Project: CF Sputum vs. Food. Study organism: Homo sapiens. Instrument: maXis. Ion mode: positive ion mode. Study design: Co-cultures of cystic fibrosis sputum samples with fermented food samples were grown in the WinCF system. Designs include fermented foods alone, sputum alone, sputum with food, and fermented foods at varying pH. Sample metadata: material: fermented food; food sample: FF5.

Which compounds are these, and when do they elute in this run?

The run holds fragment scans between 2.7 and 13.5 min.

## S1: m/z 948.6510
466.3165:100[C26H44NO6+] 488.2981:40[C23H42N3O8+] 448.3033:35[C21H42N3O7+] 430.2970:34[C26H40NO4+] 467.3176:32 412.2846:18[C26H38NO3+] 483.3426:13[C26H47N2O6+] 931.6215:10 449.3081:10 431.2998:10 932.6342:8 468.3248:4 933.6280:3 337.2512:3
Assignment: Ion formula C52H90N3O12+; adduct and structure open. This ion alone may not settle the call. Confidence 0.94. RT = 5.08 min

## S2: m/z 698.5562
264.2679:100[C18H34N+] 320.1500:90[C17H22NO5+] 695.6353:81 265.2661:59 518.4962:57[C34H64NO2+] 302.1369:46[C14H22O7+•] 589.3870:44 272.2543:43 165.1152:39[C10H15NO+•] 256.1283:38 377.2799:36 218.0837:34 308.1871:33[C17H26NO4+] 529.3839:33 95.0838:33 321.1613:32 431.2187:32 120.0887:32
Assignment: Fragments are those of a hexosylceramide. Mass fits HexCer 18:1;O2/16:1, C40H75NO8, as [M+H]+. RT = 10.98 min

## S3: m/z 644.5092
213.0777:100[C13H11NO2+•] 264.2695:68[C18H34N+] 253.0724:43[C12H13O6+] 211.0617:42 535.3243:36 209.0847:29[C14H11NO+•] 193.0473:28 235.0596:28[C12H11O5+] 195.0648:23[C10H11O4+] 163.0751:22[C10H11O2+] 214.0768:22 343.2139:21[C21H29NO3+•] 254.0719:21 282.2794:20[C18H36NO+] 252.2688:20[C17H34N+] 207.0676:20 210.0787:18 159.1200:15
Assignment: HexCer 18:1;O2/12:0, C36H69NO8, [M+H]+; hexosylceramide by its class-specific fragments. Double-bond positions are not determined. RT = 11.79 min

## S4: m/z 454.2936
313.2742:100[C19H37O3+] 282.2803:28[C18H36NO+] 314.2739:22 239.2405:11 272.2975:10 93.0095:9 109.1031:9 123.1236:8 135.0094:8 102.0031:8 353.2502:7 198.0490:7 227.1379:7 98.8833:7 233.1236:7 228.2627:7 237.1226:7 257.2504:7
Assignment: Ion formula C21H45NO7P+; adduct and structure open. Class: Glycerophospholipids. Confidence 0.98. RT = 6.72 min

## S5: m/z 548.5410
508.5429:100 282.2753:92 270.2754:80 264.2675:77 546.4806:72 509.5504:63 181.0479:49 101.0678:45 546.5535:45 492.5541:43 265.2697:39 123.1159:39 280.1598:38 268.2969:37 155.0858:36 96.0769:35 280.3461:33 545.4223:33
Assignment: Lipid: Cer 18:1;O2/18:0 (C36H71NO3, [M+H-H2O]+). Double-bond positions are not determined. RT = 12.52 min
